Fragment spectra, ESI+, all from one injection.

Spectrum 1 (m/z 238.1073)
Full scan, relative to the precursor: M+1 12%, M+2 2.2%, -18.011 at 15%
Dominant [over 50%]: m/z 120.0819 [C8H10N+ phenylalanine immonium]
Minor [4 to 15%]: m/z 103.0562
-> N-lactoyl-phenylalanine, CC(O)C(=O)NC(Cc1ccccc1)C(=O)O; C12H15NO4, [M+H]+. No standard was run. Likely class: Carboxylic acids and derivatives. Eluted at 3.3 min.
Ranked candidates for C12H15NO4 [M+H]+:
N-lactoyl-phenylalanine, CC(O)C(=O)NC(Cc1ccccc1)C(=O)O: 0.92
not listed: 0.08

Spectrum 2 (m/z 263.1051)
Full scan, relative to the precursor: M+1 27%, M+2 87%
Dominant [over 50%]: m/z 59.0485 [C3H7O+]
Major [15 to 50%]: m/z 85.0097 [C4H5S+ (C6H14N2O4 lost)] 102.0345 [C7H4N+ (C3H15NO4S lost)] 102.0530 128.0557 128.0684
Minor [4 to 15%]: m/z 44.0506 [C2H6N+] 56.0458 58.9967 70.0636 [C4H8N+ (C6H11NO4S lost)] 74.0545 86.0037 170.0606 204.1089
-> Ion formula C10H19N2O4S+; adduct and structure open. This ion alone may not settle the call. Eluted at 3.6 min.

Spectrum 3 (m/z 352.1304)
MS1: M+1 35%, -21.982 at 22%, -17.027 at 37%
Dominant [over 50%]: m/z 160.0387 [C9H6NO2+ (C7H16N2O2S lost)] 217.0604 [C11H9N2O3+ (C5H13NOS lost)]
Major [15 to 50%]: m/z 220.0477
Minor [4 to 15%]: m/z 70.0648 [C4H8N+] 91.0486 98.0543 114.0300 [C3H4N3O2+] 116.0723 176.0573 176.0722 [C7H14NO2S+ (C9H8N2O2 lost)] 185.0654 202.0144 202.0284 [C6H8N3O3S+ (C10H14O lost)] 202.0484 [C11H8NO3+ (C5H14N2OS lost)]
-> Ion formula C16H22N3O4S+; adduct and structure open. Eluted at 3.6 min.
Ranked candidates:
Penicillin G, CC1(C)SC2C(NC(=O)Cc3ccccc3)C(=O)N2C1C(=O)O as [M+NH4]+: 0.30
Epicillin, CC1(C)SC2C(NC(=O)C(N)C3=CCC=CC3)C(=O)N2C1C(=O)O as [M+H]+: 0.15
not listed: 0.55

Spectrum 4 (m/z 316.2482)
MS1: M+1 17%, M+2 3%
Dominant [over 50%]: m/z 85.0290 [C4H5O2+]
Minor [4 to 15%]: m/z 60.0776 95.0907 256.0959 270.1195 280.2523
Trace [up to 4%]: m/z 58.0645 85.1003 140.0150 142.0592 153.0327 213.0171 257.1674 270.1380
-> Ion formula C17H34NO4+; adduct and structure open. Eluted at 3.1 min.

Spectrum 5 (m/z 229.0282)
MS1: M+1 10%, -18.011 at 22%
Dominant [over 50%]: m/z 153.9956 [C6H4NO2S+ (C2H5NO2 lost)]
Major [15 to 50%]: m/z 111.9863 [C4H2NOS+ (C4H7NO3 lost)]
Minor [4 to 15%]: m/z 43.0186 [C2H3O+ (C6H6N2O3S lost)]
-> Ion C8H9N2O4S+, likely [M+H]+ of C8H8N2O4S; structure open. Likely class: Carboxylic acids and derivatives. Eluted at 3.4 min.

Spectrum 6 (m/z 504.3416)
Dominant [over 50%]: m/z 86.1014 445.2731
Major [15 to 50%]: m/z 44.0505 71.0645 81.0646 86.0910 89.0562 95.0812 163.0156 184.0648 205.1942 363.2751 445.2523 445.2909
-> Not annotated. Eluted at 3.1 min.

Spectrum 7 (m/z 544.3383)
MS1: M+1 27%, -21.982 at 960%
Dominant [over 50%]: m/z 104.1073 [C5H14NO+] 184.0724 544.3396 [C26H52NNaO7P+ (precursor)]
Major [15 to 50%]: m/z 526.3184
Minor [4 to 15%]: m/z 86.0975 [C5H12N+]
-> Ion formula C26H52NNaO7P+; adduct and structure open. Likely class: Glycerophospholipids. This ion alone may not settle the call. Eluted at 3.1 min.

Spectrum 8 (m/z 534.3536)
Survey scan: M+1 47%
Dominant [over 50%]: m/z 104.1058 [C5H14NO+] 534.3600 [C27H53NO7P+ (precursor)]
Major [15 to 50%]: m/z 184.0724 [C5H15NO4P+] 385.2906 516.3560
Minor [4 to 15%]: m/z 96.9178 105.1061 258.1012 475.2259 504.3375 516.2922 516.3305
-> lysophosphatidylcholine; LPC 19:2; C27H52NO7P; [M+H]+. Eluted at 3.1 min.

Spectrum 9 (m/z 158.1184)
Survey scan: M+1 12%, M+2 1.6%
Dominant [over 50%]: m/z 58.0646 [C3H8N+ (C5H8O2 lost)]
Minor [4 to 15%]: m/z 41.0410 42.0326 [C2H4N+ (C6H12O2 lost)] 45.0334 [C2H5O+ (C6H11NO lost)] 57.0688 [C4H9+ (C4H7NO2 lost)] 67.0549 [C5H7+ (C3H9NO2 lost)] 69.0662 72.0798 [C4H10N+ (C4H6O2 lost)] 81.0736 84.0819 [C5H10N+ (C3H6O2 lost)] 85.0628 86.0949 [C5H12N+ (C3H4O2 lost)] 95.0854 [C7H11+ (CH5NO2 lost)] 130.0575
-> Ion formula C8H16NO2+; adduct and structure open. Eluted at 3.3 min.

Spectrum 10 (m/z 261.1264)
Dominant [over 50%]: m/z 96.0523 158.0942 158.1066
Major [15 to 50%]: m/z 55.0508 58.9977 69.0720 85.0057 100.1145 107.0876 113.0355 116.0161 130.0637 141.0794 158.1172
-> Not annotated. Eluted at 3.1 min.

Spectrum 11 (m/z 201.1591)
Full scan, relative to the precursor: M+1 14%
Dominant [over 50%]: m/z 100.0753 [C5H10NO+ (C5H11NO lost)]
Major [15 to 50%]: m/z 72.0453 [C3H6NO+ (C7H15NO lost)] 83.0466 142.0913
Minor [4 to 15%]: m/z 55.0540 [C4H7+ (C6H14N2O2 lost)] 85.0343 142.0762 142.0997
-> Ion formula C10H21N2O2+; adduct and structure open. Eluted at 3.6 min.
Ranked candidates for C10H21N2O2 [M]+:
CC(=O)CC(C[N+](C)(C)C)NC(C)=O (in silico): 0.13
CC(=O)NC(=O)CCCC[N+](C)(C)C (in silico): 0.03
not listed: 0.84

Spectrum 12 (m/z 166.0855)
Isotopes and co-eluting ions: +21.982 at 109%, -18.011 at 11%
Dominant [over 50%]: m/z 120.0819 [C8H10N+ (CH2O2 lost)]
Major [15 to 50%]: m/z 77.0370 [C6H5+ (C3H7NO2 lost)] 91.0539 [C7H7+ (C2H5NO2 lost)] 103.0476
Minor [4 to 15%]: m/z 93.0682 110.0350 120.0896 123.0800 [C8H11O+ (HNCO lost)] 124.0954 149.0402 149.0505
-> Ion C9H12NO2+, likely [M+H]+ of C9H11NO2; structure open. Eluted at 3.4 min.
Ranked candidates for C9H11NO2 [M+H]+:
Phenylalanine, NC(Cc1ccccc1)C(=O)O: 0.33
not listed: 0.67

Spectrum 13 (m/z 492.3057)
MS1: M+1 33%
Dominant [over 50%]: m/z 104.1059 [C5H14NO+] 184.0725 [C5H15NO4P+] 492.2988
Major [15 to 50%]: m/z 474.2863
Minor [4 to 15%]: m/z 82.9429 86.0897 184.0973 [C9H14NO3+] 264.2648 309.2323 309.2545 474.3383
-> LPC 16:2, C24H46NO7P, [M+H]+; lysophosphatidylcholine by its class-specific fragments. Eluted at 3.2 min.

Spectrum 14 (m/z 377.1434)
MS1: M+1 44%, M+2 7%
Dominant [over 50%]: m/z 243.0836
Major [15 to 50%]: m/z 377.1454 [C17H21N4O6+ (precursor)]
Minor [4 to 15%]: m/z 57.0295 69.0347 [C4H5O+] 71.0149 99.0405 172.0824 198.0594 200.0778 359.1414
Trace [up to 4%]: m/z 43.0150 43.0574 45.0306 61.0312
-> Level 3: C17H20N4O6 | [M+H]+ | Riboflavin or isomer | C(O)(C(O)CO)C(O)Cn1c2nc(=O)[nH]c(=O)c-2nc2cc(C)c(C)cc21. (Organoheterocyclic compounds > Pteridines and derivatives). Eluted at 3.6 min.

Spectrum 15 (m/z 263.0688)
Dominant [over 50%]: m/z 100.0205 [C4H6NS+ (C5H9NO5 lost)]
Major [15 to 50%]: m/z 58.9945 [C2H3S+] 102.0573 116.0147 128.0160 [C5H6NOS+ (C4H9NO4 lost)] 132.0507 144.0073 160.0423 [C6H10NO2S+ (C3H5NO3 lost)] 162.0198 203.0483 [C7H11N2O3S+ (C2H4O2 lost)]
Minor [4 to 15%]: m/z 42.0345 [C2H4N+] 86.9904 [C3H3OS+ (C6H12N2O4 lost)] 99.0279 157.0450
-> Ion C9H15N2O5S+, likely [M+H]+ of C9H14N2O5S; structure open. Likely class: Carboxylic acids and derivatives. Eluted at 3.5 min.

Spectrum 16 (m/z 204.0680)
Dominant [over 50%]: m/z 56.0479 [C3H6N+ (C5H8O3S lost)] 84.0446 [C4H6NO+ (C4H8O2S lost)]
Major [15 to 50%]: m/z 55.0134 61.0060 102.0516
-> Ion formula C8H14NO3S+; adduct and structure open. This ion alone may not settle the call. Eluted at 3.6 min.

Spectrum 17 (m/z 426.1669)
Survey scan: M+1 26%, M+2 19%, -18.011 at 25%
Dominant [over 50%]: m/z 120.0835 [C5H14NS+]
Major [15 to 50%]: m/z 104.0501 [C7H6N+] 146.0668 235.1095 253.1119 [C10H21O5S+ (C9H7N3O lost)] 253.1275 [C14H21O2S+ (C5H7N3O4 lost)]
Minor [4 to 15%]: m/z 61.0104 [C2H5S+] 70.0648 [C4H8N+] 264.1508 408.1388
-> Ion C19H28N3O6S+, likely [M+H]+ of C19H27N3O6S; structure open. Likely class: Polypeptides. Eluted at 3.7 min.
Ranked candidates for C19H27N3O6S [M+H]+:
CSCCC(NC(C)=O)C(=O)NC(Cc1ccccc1)C(=O)NC(CO)C(=O)O (in silico): 0.23
not listed: 0.77

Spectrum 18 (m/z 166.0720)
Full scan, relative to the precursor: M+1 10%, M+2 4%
Dominant [over 50%]: m/z 124.0514 [C5H6N3O+ (CH2N2 lost)] 149.0434
Major [15 to 50%]: m/z 107.0222 166.0690
Minor [4 to 15%]: m/z 42.0353 [C2H4N+ (C4H4N4O lost)] 55.0320 67.0306 69.0474 79.0279 [C4H3N2+ (C2H5N3O lost)] 80.0267 83.0631 94.0344 94.0426 96.0551 [C4H6N3+ (C2H2N2O lost)]
-> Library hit: 7-MeG; C6H7N5O; [M+H]+; Cn1cnc2[nH]c(=N)nc(O)c21. Eluted at 3.0 min.

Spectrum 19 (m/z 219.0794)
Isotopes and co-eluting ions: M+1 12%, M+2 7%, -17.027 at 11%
Dominant [over 50%]: m/z 99.0279 116.0526 [C5H10NS+ (C3H5NO3 lost)]
Major [15 to 50%]: m/z 58.0646 [C3H8N+ (C5H7NO3S lost)] 58.9924 73.0147 82.0661 [C5H8N+ (C3H7NO3S lost)]
Minor [4 to 15%]: m/z 43.0417 56.0490 [C3H6N+ (C5H9NO3S lost)] 65.0371 [C5H5+ (C3H10N2O3S lost)] 70.0625 84.0420 86.9878 116.0148 116.0738
-> Ion C8H15N2O3S+, likely [M+H]+ of C8H14N2O3S; structure open. Likely class: Carboxylic acids and derivatives. Eluted at 3.6 min.
Ranked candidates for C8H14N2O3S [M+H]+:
CC1(C)NC(C(=O)NCC(=O)O)CS1 (in silico): 0.11
CCC1NC(C(=O)NCC(=O)O)CS1 (in silico): 0.06
C=CCSCC(N)C(=O)NCC(=O)O (in silico): 0.03
not listed: 0.80

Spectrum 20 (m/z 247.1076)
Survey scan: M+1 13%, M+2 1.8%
Dominant [over 50%]: m/z 146.0599 [C9H8NO+ (C4H7NO2 lost)] 159.0906 [C10H11N2+ tryptophan immonium] 188.0728
Major [15 to 50%]: m/z 118.0685 130.0638 [C9H8N+ indolylmethyl (quinolinium)] 132.0780 144.0779 170.0604 [C11H8NO+ (C2H7NO2 lost)]
Minor [4 to 15%]: m/z 115.0555 [C9H7+ (C4H8N2O3 lost)] 142.0643 [C10H8N+ (C3H7NO3 lost)] 160.0776 169.0760 [C11H9N2+ (C2H6O3 lost)]
Trace [up to 4%]: m/z 43.0168 124.0922
-> [M+H]+ of N-Acetyltryptophan (C13H14N2O3); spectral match. c1cccc2c(CC(NC(C)=O)C(=O)O)c[nH]c12. Eluted at 3.4 min.

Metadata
Species: Homo sapiens
MS platform: ABI Sciex 6600 TripleTOF
This injection: genotype: circLARP2 knockout; strain: PLC/PRF/5 (PLC) hepatocellular carcinoma cell line; material: Cultured cells; chromatography: HILIC; ACQUITY UPLC BEH Amide (100 x 2.1mm,1.7um)
Dataset: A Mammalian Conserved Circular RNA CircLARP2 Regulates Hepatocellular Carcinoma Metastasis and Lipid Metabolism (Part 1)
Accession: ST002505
